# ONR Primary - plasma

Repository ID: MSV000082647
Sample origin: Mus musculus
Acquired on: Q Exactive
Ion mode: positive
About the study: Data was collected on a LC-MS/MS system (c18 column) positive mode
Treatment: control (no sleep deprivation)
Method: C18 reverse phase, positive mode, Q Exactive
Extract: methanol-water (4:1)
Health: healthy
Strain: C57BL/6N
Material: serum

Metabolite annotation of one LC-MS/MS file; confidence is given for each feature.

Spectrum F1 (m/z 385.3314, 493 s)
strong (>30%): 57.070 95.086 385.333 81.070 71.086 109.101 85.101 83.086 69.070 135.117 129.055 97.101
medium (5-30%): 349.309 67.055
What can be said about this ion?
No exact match. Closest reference: MG 18:0 ([M+H]+ 359.3156), shifted by +26.0157 (+C2H2). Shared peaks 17, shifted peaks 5. Likely C23H44O4, observed as [M+H]+. Probably C2H2 more (two carbons and a double bond); the site is not known. Treat the relationship as a lead only.
Annotated peaks: 57.070 C4H9+ | 67.055 C5H7+ | 69.070 C5H9+ | 71.086 C5H11+ | 81.070 C6H9+ | 83.086 C6H11+ | 85.101 C6H13+ | 95.086 C7H11+ | 97.101 C7H13+ | 109.101 C8H13+ | 135.117 C10H15+ | 385.333 C23H45O4+ (precursor)

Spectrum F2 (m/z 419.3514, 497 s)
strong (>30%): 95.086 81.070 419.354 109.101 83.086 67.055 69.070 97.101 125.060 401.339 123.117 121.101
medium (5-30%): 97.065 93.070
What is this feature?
Composition C27H47O3+; not identified further.
Annotated peaks: 67.055 C5H7+ | 69.070 C5H9+ | 81.070 C6H9+ | 83.086 C6H11+ | 93.070 C7H9+ | 95.086 C7H11+ | 97.065 C6H9O+ | 97.101 C7H13+ | 109.101 C8H13+ | 121.101 C9H13+ | 123.117 C9H15+ | 125.060 C7H9O2+ | 419.354 C27H47O3+ (precursor)

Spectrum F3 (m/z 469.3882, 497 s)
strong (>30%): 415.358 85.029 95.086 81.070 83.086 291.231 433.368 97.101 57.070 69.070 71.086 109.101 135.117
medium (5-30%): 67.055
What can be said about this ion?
Formula only (level 4): C28H52O5, [M+H]+.
Annotated peaks: 57.070 C4H9+ | 67.055 C5H7+ | 69.070 C5H9+ | 71.086 C5H11+ | 81.070 C6H9+ | 83.086 C6H11+ | 85.029 C4H5O2+ | 95.086 C7H11+ | 97.101 C7H13+ | 109.101 C8H13+ | 135.117 C10H15+ | 415.358 C28H47O2+ (3 H2O lost) | 433.368 C28H49O3+ (2 H2O lost)

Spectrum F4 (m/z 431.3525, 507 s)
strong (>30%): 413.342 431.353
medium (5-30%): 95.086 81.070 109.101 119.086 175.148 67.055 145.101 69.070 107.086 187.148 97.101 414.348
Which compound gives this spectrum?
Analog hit: ergocalciferol | C=C1CCC(O)CC1=CC=C1CCCC2(C)C1CCC2C(C)C=CC(C)C(C)C | [M+H]+ | delta +34.0055 | +H2O2. (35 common, 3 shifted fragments) That gives C28H46O3 ([M+H]+). Reads as two hydroxyls across a double bond. The formula is firmer than the structure.
Annotated peaks: 67.055 C5H7+ | 69.070 C5H9+ | 81.070 C6H9+ | 95.086 C7H11+ | 97.101 C7H13+ | 107.086 C8H11+ | 109.101 C8H13+ | 119.086 C9H11+ | 145.101 C11H13+ | 175.148 C13H19+ | 187.148 C14H19+ | 413.342 C28H45O2+ (H2O lost) | 431.353 C28H47O3+ (precursor)

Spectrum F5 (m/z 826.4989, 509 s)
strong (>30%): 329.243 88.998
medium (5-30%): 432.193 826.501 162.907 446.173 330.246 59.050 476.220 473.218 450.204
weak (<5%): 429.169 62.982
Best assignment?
Not annotated.

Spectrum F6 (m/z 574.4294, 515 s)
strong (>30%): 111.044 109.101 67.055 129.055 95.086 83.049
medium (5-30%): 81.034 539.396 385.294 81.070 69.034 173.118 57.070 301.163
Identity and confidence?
C31H60NO8+; most likely C31H56O8 as [M+NH4]+. No structure assigned.
Annotated peaks: 57.070 C4H9+ | 67.055 C5H7+ | 69.034 C4H5O+ | 81.034 C5H5O+ | 81.070 C6H9+ | 83.049 C5H7O+ | 95.086 C7H11+ | 109.101 C8H13+ | 111.044 C6H7O2+ | 129.055 C6H9O3+ | 173.118 C9H17O3+ | 385.294 C22H41O5+ (C9H19NO3 lost) | 539.396 C31H55O7+ (H2O + NH3 lost)

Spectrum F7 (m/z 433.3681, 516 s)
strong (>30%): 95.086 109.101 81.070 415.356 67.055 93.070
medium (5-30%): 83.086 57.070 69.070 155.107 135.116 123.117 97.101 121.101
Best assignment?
Composition C28H49O3+; not identified further.
Annotated peaks: 57.070 C4H9+ | 67.055 C5H7+ | 69.070 C5H9+ | 81.070 C6H9+ | 83.086 C6H11+ | 93.070 C7H9+ | 95.086 C7H11+ | 97.101 C7H13+ | 109.101 C8H13+ | 121.101 C9H13+ | 123.117 C9H15+ | 135.116 C10H15+ | 155.107 C9H15O2+ | 415.356 C28H47O2+ (H2O lost)

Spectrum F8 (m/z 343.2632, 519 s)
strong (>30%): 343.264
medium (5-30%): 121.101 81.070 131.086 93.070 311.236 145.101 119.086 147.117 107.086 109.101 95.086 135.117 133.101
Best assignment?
Composition C23H35O2+; not identified further. Class: Fatty Acyls.
Annotated peaks: 81.070 C6H9+ | 93.070 C7H9+ | 95.086 C7H11+ | 107.086 C8H11+ | 109.101 C8H13+ | 119.086 C9H11+ | 121.101 C9H13+ | 131.086 C10H11+ | 133.101 C10H13+ | 135.117 C10H15+ | 145.101 C11H13+ (C12H22O2 lost) | 147.117 C11H15+ (C12H20O2 lost) | 311.236 C22H31O+ (CH4O lost) | 343.264 C23H35O2+ (precursor)

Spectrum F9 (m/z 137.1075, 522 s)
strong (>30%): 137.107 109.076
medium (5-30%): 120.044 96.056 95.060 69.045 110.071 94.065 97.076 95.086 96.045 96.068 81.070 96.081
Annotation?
Composition C8H13N2+; not identified further.
Possible structures for C8H12N2 [M+H]+ (probability): 2-ethyl-3,5-dimethylpyrazine, CCc1ncc(C)nc1C (0.07) | 2,3,5,6-Tetramethylpyrazine, Cc1nc(C)c(C)nc1C (0.06) | 3-Ethyl-2,5-dimethylpyrazine, CCc1nc(C)cnc1C (0.06) | 2-Isopropyl-5-methylpyrazine, Cc1cnc(C(C)C)cn1 (0.04) | 5-Ethyl-2,3-dimethylpyrazine, CCc1cnc(C)c(C)n1 (0.03) | other (0.74)
Annotated peaks: 69.045 C3H5N2+ (C5H8 lost) | 81.070 C6H9+ (C2H4N2 lost) | 94.065 C6H8N+ (C2H5N lost) | 95.060 C5H7N2+ (C3H6 lost) | 95.086 C7H11+ (CH2N2 lost) | 96.081 C6H10N+ (C2H3N lost) | 97.076 C5H9N2+ (C3H4 lost) | 109.076 C6H9N2+ (C2H4 lost) | 137.107 C8H13N2+ (precursor)

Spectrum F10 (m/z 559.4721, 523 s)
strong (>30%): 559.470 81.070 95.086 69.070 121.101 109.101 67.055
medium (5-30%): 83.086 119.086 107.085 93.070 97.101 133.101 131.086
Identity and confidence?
Ion formula probably C36H63O4+. Another ion of the same compound would help confirm this.
Annotated peaks: 67.055 C5H7+ | 69.070 C5H9+ | 81.070 C6H9+ | 83.086 C6H11+ | 93.070 C7H9+ | 95.086 C7H11+ | 97.101 C7H13+ | 107.085 C8H11+ | 109.101 C8H13+ | 119.086 C9H11+ | 121.101 C9H13+ | 131.086 C10H11+ | 133.101 C10H13+ | 559.470 C36H63O4+ (precursor)

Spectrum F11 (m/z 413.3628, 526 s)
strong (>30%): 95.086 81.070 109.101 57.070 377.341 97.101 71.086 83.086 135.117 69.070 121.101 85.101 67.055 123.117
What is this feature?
C25H49O4+; most likely C25H48O4 as [M+H]+. No structure assigned. Class: Fatty Acyls.
Possible structures for C25H48O4 [M+H]+ (probability): Pentacosanedioic acid, O=C(O)CCCCCCCCCCCCCCCCCCCCCCCC(=O)O (0.44) | 2,2,4-tri(propan-2-yl)hexadecanedioic acid, CC(C)C(CCCCCCCCCCCC(=O)O)CC(C(=O)O)(C(C)C)C(C)C (0.03) | other (0.53)
Annotated peaks: 57.070 C4H9+ | 67.055 C5H7+ | 69.070 C5H9+ | 71.086 C5H11+ | 81.070 C6H9+ | 83.086 C6H11+ | 85.101 C6H13+ | 95.086 C7H11+ | 97.101 C7H13+ | 109.101 C8H13+ | 121.101 C9H13+ | 123.117 C9H15+ | 135.117 C10H15+ | 377.341 C25H45O2+ (2 H2O lost)

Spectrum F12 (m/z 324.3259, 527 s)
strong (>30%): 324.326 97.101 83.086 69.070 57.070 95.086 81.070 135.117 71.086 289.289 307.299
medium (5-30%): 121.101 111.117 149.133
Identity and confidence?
Level 3: related to FA 22:1 amide, with -CH2 (-14.0157 Da). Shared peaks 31, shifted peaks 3. Formula C21H41NO, [M+H]+. Likely change: one CH2 fewer (demethylated form or lower homolog).
Annotated peaks: 57.070 C4H9+ | 69.070 C5H9+ | 71.086 C5H11+ | 81.070 C6H9+ | 83.086 C6H11+ | 95.086 C7H11+ | 97.101 C7H13+ | 111.117 C8H15+ | 121.101 C9H13+ | 135.117 C10H15+ (C11H27NO lost) | 149.133 C11H17+ (C10H25NO lost) | 289.289 C21H37+ (H2O + NH3 lost) | 307.299 C21H39O+ (NH3 lost) | 324.326 C21H42NO+ (precursor)
